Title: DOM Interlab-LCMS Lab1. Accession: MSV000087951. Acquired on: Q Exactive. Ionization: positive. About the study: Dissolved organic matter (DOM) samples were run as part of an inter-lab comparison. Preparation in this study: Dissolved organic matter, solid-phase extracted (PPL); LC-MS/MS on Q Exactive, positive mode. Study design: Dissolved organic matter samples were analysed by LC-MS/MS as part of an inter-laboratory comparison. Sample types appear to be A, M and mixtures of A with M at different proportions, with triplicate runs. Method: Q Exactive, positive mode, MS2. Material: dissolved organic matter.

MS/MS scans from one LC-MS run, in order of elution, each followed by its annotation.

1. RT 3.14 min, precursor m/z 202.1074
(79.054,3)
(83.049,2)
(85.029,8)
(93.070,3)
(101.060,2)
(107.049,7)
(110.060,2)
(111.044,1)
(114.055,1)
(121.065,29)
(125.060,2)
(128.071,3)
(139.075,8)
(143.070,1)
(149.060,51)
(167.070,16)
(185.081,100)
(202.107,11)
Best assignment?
The ion is C9H16NO4+.
Peak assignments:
- 85.029 = C4H5O2+ (C5H11NO2 lost)
- 107.049 = C7H7O+ (C2H9NO3 lost)
- 121.065 = C8H9O+ (CH7NO3 lost)
- 139.075 = C8H11O2+ (CH5NO2 lost)
- 149.060 = C9H9O2+ (2 H2O + NH3 lost)
- 167.070 = C9H11O3+ (H2O + NH3 lost)
- 185.081 = C9H13O4+ (NH3 lost)
- 202.107 = precursor

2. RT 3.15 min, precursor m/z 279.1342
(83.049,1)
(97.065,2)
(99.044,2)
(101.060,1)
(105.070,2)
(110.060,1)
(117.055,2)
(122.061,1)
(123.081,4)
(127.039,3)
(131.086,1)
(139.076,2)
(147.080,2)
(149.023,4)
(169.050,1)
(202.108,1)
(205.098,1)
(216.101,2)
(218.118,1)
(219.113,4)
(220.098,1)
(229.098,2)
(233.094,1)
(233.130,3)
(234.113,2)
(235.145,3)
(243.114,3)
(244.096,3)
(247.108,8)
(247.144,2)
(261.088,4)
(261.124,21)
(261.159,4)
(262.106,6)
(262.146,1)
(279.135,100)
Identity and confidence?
Best ion formula, uncertain: C14H19N2O4+.
Peak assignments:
- 83.049 = C5H7O+ (C9H12N2O3 lost)
- 97.065 = C6H9O+ (C8H10N2O3 lost)
- 99.044 = C5H7O2+ (C9H12N2O2 lost)
- 101.060 = C5H9O2+ (C9H10N2O2 lost)
- 105.070 = C8H9+ (C6H10N2O4 lost)
- 110.060 = C6H8NO+ (C8H11NO3 lost)
- 117.055 = C5H9O3+ (C9H10N2O lost)
- 122.061 = C7H8NO+ (C7H11NO3 lost)
- 123.081 = C8H11O+ (C6H8N2O3 lost)
- 127.039 = C6H7O3+ (C8H12N2O lost)
- 131.086 = C10H11+ (C4H8N2O4 lost)
- 139.076 = C8H11O2+ (C6H8N2O2 lost)
- 147.080 = C10H11O+ (C4H8N2O3 lost)
- 149.023 = C8H5O3+ (C6H14N2O lost)
- 169.050 = C8H9O4+ (C6H10N2 lost)
- 202.108 = C9H16NO4+ (C5H3N lost)
- 205.098 = C11H13N2O2+ (C3H6O2 lost)
- 216.101 = C13H14NO2+ (CH5NO2 lost)
- 218.118 = C13H16NO2+ (CH3NO2 lost)
- 219.113 = C12H15N2O2+ (C2H4O2 lost)
- 229.098 = C13H13N2O2+ (CH6O2 lost)
- 233.130 = C13H17N2O2+ (CH2O2 lost)
- 234.113 = C13H16NO3+ (CH3NO lost)
- 235.145 = C13H19N2O2+ (CO2 lost)
- 243.114 = C14H15N2O2+ (2 H2O lost)
- 244.096 = C14H14NO3+ (H2O + NH3 lost)
- 247.108 = C13H15N2O3+ (CH4O lost)
- 261.124 = C14H17N2O3+ (H2O lost)
- 279.135 = precursor

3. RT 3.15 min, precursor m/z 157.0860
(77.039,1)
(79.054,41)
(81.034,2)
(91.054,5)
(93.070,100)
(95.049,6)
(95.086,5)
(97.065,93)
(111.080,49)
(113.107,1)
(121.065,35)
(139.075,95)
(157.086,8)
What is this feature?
The ion is C8H13O3+.
Peak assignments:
- 79.054 = C6H7+ (C2H6O3 lost)
- 91.054 = C7H7+ (CH6O3 lost)
- 93.070 = C7H9+ (CH2O2 + H2O lost)
- 95.049 = C6H7O+ (C2H6O2 lost)
- 95.086 = C7H11+ (CH2O3 lost)
- 97.065 = C6H9O+ (C2H4O2 lost)
- 111.080 = C7H11O+ (CH2O2 lost)
- 121.065 = C8H9O+ (2 H2O lost)
- 139.075 = C8H11O2+ (H2O lost)
- 157.086 = precursor

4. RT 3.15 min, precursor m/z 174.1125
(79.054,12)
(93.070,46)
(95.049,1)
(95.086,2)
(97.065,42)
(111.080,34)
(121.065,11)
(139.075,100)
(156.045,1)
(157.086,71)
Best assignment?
Ion C8H16NO3+, likely [M+NH4]+ of C8H12O3; structure open.
Peak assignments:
- 79.054 = C6H7+ (C2H9NO3 lost)
- 93.070 = C7H9+ (CH7NO3 lost)
- 97.065 = C6H9O+ (C2H7NO2 lost)
- 111.080 = C7H11O+ (CH5NO2 lost)
- 121.065 = C8H9O+ (2 H2O + NH3 lost)
- 139.075 = C8H11O2+ (H2O + NH3 lost)
- 157.086 = C8H13O3+ (NH3 lost)

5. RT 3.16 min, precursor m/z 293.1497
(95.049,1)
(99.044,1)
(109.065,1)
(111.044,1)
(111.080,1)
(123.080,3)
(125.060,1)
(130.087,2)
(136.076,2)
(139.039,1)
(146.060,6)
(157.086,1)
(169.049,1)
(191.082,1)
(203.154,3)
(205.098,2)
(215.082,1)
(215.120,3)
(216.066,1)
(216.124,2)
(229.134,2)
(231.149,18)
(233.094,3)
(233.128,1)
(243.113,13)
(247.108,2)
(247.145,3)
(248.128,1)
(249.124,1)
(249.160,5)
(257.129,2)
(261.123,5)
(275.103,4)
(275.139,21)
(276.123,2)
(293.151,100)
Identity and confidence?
The ion is C15H21N2O4+.
Peak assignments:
- 95.049 = C6H7O+ (C9H14N2O3 lost)
- 99.044 = C5H7O2+ (C10H14N2O2 lost)
- 109.065 = C7H9O+ (C8H12N2O3 lost)
- 111.044 = C6H7O2+ (C9H14N2O2 lost)
- 111.080 = C7H11O+ (C8H10N2O3 lost)
- 123.080 = C8H11O+ (C7H10N2O3 lost)
- 125.060 = C7H9O2+ (C8H12N2O2 lost)
- 130.087 = C6H12NO2+ (C9H9NO2 lost)
- 136.076 = C8H10NO+ (C7H11NO3 lost)
- 139.039 = C7H7O3+ (C8H14N2O lost)
- 146.060 = C9H8NO+ (C6H13NO3 lost)
- 157.086 = C8H13O3+ (C7H8N2O lost)
- 169.049 = C8H9O4+ (C7H12N2 lost)
- 191.082 = C10H11N2O2+ (C5H10O2 lost)
- 203.154 = C13H19N2+ (C2H2O4 lost)
- 205.098 = C11H13N2O2+ (C4H8O2 lost)
- 215.082 = C12H11N2O2+ (C3H10O2 lost)
- 216.066 = C12H10NO3+ (C3H11NO lost)
- 229.134 = C14H17N2O+ (CH2O2 + H2O lost)
- 231.149 = C14H19N2O+ (CH2O3 lost)
- 233.128 = C13H17N2O2+ (C2H4O2 lost)
- 243.113 = C14H15N2O2+ (CH6O2 lost)
- 247.108 = C13H15N2O3+ (C2H6O lost)
- 247.145 = C14H19N2O2+ (CH2O2 lost)
- 248.128 = C14H18NO3+ (CH3NO lost)
- 249.124 = C13H17N2O3+ (C2H4O lost)
- 249.160 = C14H21N2O2+ (CO2 lost)
- 257.129 = C15H17N2O2+ (2 H2O lost)
- 261.123 = C14H17N2O3+ (CH4O lost)
- 275.139 = C15H19N2O3+ (H2O lost)
- 276.123 = C15H18NO4+ (NH3 lost)
- 293.151 = precursor

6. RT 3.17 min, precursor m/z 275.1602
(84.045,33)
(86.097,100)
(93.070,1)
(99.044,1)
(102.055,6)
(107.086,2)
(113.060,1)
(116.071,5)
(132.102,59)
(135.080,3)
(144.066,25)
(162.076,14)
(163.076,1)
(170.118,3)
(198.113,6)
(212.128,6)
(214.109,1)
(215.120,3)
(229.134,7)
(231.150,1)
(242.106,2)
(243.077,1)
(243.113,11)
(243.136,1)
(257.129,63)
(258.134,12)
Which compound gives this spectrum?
Ion C12H23N2O5+, likely [M+H]+ of C12H22N2O5; structure open. Class: Carboxylic acids and derivatives.
Peak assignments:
- 84.045 = C4H6NO+ (C8H17NO4 lost)
- 86.097 = C5H12N+ (C7H11NO5 lost)
- 102.055 = C4H8NO2+ (C8H15NO3 lost)
- 116.071 = C5H10NO2+ (C7H13NO3 lost)
- 132.102 = C6H14NO2+ (C6H9NO3 lost)
- 144.066 = C6H10NO3+ (C6H13NO2 lost)
- 162.076 = C6H12NO4+ (C6H11NO lost)
- 198.113 = C10H16NO3+ (C2H7NO2 lost)
- 212.128 = C11H18NO3+ (CH5NO2 lost)
Ranked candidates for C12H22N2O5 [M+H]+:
- COC(=O)C(N)CCC(=O)NC(CC(C)C)C(=O)O (in silico), p=0.08
- CCC(C)C(NC(=O)CCC(N)C(=O)OC)C(=O)O (in silico), p=0.03
- other, p=0.89

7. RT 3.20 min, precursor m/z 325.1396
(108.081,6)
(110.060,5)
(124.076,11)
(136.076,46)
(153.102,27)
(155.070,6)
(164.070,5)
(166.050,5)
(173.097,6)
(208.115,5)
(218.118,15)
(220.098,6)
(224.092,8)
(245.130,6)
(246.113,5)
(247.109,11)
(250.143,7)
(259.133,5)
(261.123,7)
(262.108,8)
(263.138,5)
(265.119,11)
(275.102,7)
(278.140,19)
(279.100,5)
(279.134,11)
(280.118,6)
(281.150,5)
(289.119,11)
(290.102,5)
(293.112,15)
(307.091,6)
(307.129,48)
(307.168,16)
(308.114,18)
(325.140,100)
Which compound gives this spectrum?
The ion is C15H21N2O6+.
Peak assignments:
- 108.081 = C7H10N+
- 110.060 = C6H8NO+
- 124.076 = C7H10NO+
- 136.076 = C8H10NO+ (C7H11NO5 lost)
- 153.102 = C8H13N2O+ (C7H8O5 lost)
- 155.070 = C8H11O3+ (C7H10N2O3 lost)
- 164.070 = C9H10NO2+ (C6H11NO4 lost)
- 166.050 = C8H8NO3+ (C7H13NO3 lost)
- 173.097 = C12H13O+ (C3H8N2O5 lost)
- 218.118 = C13H16NO2+ (C2H5NO4 lost)
- 220.098 = C12H14NO3+ (C3H7NO3 lost)
- 224.092 = C11H14NO4+ (C4H7NO2 lost)
- 245.130 = C14H17N2O2+ (CH4O4 lost)
- 246.113 = C14H16NO3+ (CH5NO3 lost)
- 247.109 = C13H15N2O3+ (C2H6O3 lost)
- 250.143 = C14H20NO3+ (CHNO3 lost)
- 261.123 = C14H17N2O3+ (CH2O2 + H2O lost)
- 262.108 = C14H16NO4+ (CH5NO2 lost)
- 263.138 = C14H19N2O3+ (CH2O3 lost)
- 265.119 = C13H17N2O4+ (C2H4O2 lost)
- 275.102 = C14H15N2O4+ (CH6O2 lost)
- 279.134 = C14H19N2O4+ (CH2O2 lost)
- 280.118 = C14H18NO5+ (CH3NO lost)
- 281.150 = C14H21N2O4+ (CO2 lost)
- 289.119 = C15H17N2O4+ (2 H2O lost)
- 290.102 = C15H16NO5+ (H2O + NH3 lost)
- 307.129 = C15H19N2O5+ (H2O lost)
- 325.140 = precursor

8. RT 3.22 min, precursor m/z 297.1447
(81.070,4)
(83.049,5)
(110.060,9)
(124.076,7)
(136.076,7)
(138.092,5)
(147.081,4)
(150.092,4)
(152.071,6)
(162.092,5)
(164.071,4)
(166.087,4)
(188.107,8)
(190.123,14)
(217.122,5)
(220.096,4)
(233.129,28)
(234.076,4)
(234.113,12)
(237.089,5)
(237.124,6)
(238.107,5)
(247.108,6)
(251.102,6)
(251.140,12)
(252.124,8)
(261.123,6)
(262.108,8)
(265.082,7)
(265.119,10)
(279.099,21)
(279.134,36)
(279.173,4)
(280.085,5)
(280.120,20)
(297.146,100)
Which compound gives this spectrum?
The ion is C14H21N2O5+.
Peak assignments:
- 81.070 = C6H9+
- 83.049 = C5H7O+
- 110.060 = C6H8NO+ (C8H13NO4 lost)
- 124.076 = C7H10NO+ (C7H11NO4 lost)
- 136.076 = C8H10NO+ (C6H11NO4 lost)
- 138.092 = C8H12NO+ (C6H9NO4 lost)
- 147.081 = C10H11O+ (C4H10N2O4 lost)
- 150.092 = C9H12NO+ (C5H9NO4 lost)
- 152.071 = C8H10NO2+ (C6H11NO3 lost)
- 162.092 = C10H12NO+ (C4H9NO4 lost)
- 164.071 = C9H10NO2+ (C5H11NO3 lost)
- 166.087 = C9H12NO2+ (C5H9NO3 lost)
- 188.107 = C12H14NO+ (C2H7NO4 lost)
- 190.123 = C12H16NO+ (C2H5NO4 lost)
- 220.096 = C12H14NO3+ (C2H7NO2 lost)
- 233.129 = C13H17N2O2+ (CH2O2 + H2O lost)
- 234.076 = C12H12NO4+ (C2H9NO lost)
- 234.113 = C13H16NO3+ (CH5NO2 lost)
- 237.124 = C12H17N2O3+ (C2H4O2 lost)
- 238.107 = C12H16NO4+ (C2H5NO lost)
- 247.108 = C13H15N2O3+ (CH6O2 lost)
- 251.102 = C12H15N2O4+ (C2H6O lost)
- 251.140 = C13H19N2O3+ (CH2O2 lost)
- 252.124 = C13H18NO4+ (CH3NO lost)
- 261.123 = C14H17N2O3+ (2 H2O lost)
- 262.108 = C14H16NO4+ (H2O + NH3 lost)
- 265.119 = C13H17N2O4+ (CH4O lost)
- 279.134 = C14H19N2O4+ (H2O lost)
- 297.146 = precursor

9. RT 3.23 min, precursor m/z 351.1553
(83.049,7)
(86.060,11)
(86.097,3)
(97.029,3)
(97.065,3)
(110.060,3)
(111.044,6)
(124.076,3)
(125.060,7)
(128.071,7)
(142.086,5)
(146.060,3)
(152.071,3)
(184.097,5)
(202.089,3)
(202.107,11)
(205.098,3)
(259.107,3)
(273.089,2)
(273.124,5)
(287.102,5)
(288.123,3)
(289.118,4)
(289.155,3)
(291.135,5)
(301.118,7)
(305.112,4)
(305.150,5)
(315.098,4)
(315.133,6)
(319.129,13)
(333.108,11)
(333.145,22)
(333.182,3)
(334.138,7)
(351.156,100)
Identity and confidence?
The ion is C17H23N2O6+.
Peak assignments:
- 83.049 = C5H7O+
- 86.060 = C4H8NO+
- 86.097 = C5H12N+
- 97.029 = C5H5O2+
- 97.065 = C6H9O+
- 110.060 = C6H8NO+
- 111.044 = C6H7O2+
- 124.076 = C7H10NO+
- 125.060 = C7H9O2+
- 128.071 = C6H10NO2+
- 142.086 = C7H12NO2+
- 146.060 = C9H8NO+
- 152.071 = C8H10NO2+ (C9H13NO4 lost)
- 184.097 = C9H14NO3+ (C8H9NO3 lost)
- 202.107 = C9H16NO4+ (C8H7NO2 lost)
- 259.107 = C14H15N2O3+ (C3H8O3 lost)
- 273.124 = C15H17N2O3+ (C2H6O3 lost)
- 287.102 = C15H15N2O4+ (C2H8O2 lost)
- 288.123 = C16H18NO4+ (CH5NO2 lost)
- 289.118 = C15H17N2O4+ (C2H6O2 lost)
- 289.155 = C16H21N2O3+ (CH2O3 lost)
- 291.135 = C15H19N2O4+ (C2H4O2 lost)
- 301.118 = C16H17N2O4+ (CH6O2 lost)
- 305.150 = C16H21N2O4+ (CH2O2 lost)
- 315.133 = C17H19N2O4+ (2 H2O lost)
- 319.129 = C16H19N2O5+ (CH4O lost)
- 333.145 = C17H21N2O5+ (H2O lost)
- 351.156 = precursor

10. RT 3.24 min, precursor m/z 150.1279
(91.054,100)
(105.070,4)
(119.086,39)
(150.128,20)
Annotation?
The ion is C10H16N+.
Peak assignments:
- 91.054 = C7H7+ (C3H9N lost)
- 119.086 = C9H11+ (CH5N lost)
- 150.128 = precursor

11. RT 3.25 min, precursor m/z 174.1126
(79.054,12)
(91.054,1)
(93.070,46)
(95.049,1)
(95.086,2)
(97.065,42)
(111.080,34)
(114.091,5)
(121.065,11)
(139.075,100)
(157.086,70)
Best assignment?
Ion C8H16NO3+, likely [M+NH4]+ of C8H12O3; structure open.
Peak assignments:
- 79.054 = C6H7+ (C2H9NO3 lost)
- 93.070 = C7H9+ (CH7NO3 lost)
- 97.065 = C6H9O+ (C2H7NO2 lost)
- 111.080 = C7H11O+ (CH5NO2 lost)
- 121.065 = C8H9O+ (2 H2O + NH3 lost)
- 139.075 = C8H11O2+ (H2O + NH3 lost)
- 157.086 = C8H13O3+ (NH3 lost)

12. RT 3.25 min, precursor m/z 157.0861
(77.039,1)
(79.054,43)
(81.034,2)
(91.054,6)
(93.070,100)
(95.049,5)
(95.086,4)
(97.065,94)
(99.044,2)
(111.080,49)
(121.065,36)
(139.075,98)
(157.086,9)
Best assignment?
The ion is C8H13O3+.
Peak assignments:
- 79.054 = C6H7+ (C2H6O3 lost)
- 91.054 = C7H7+ (CH6O3 lost)
- 93.070 = C7H9+ (CH2O2 + H2O lost)
- 95.049 = C6H7O+ (C2H6O2 lost)
- 95.086 = C7H11+ (CH2O3 lost)
- 97.065 = C6H9O+ (C2H4O2 lost)
- 111.080 = C7H11O+ (CH2O2 lost)
- 121.065 = C8H9O+ (2 H2O lost)
- 139.075 = C8H11O2+ (H2O lost)
- 157.086 = precursor
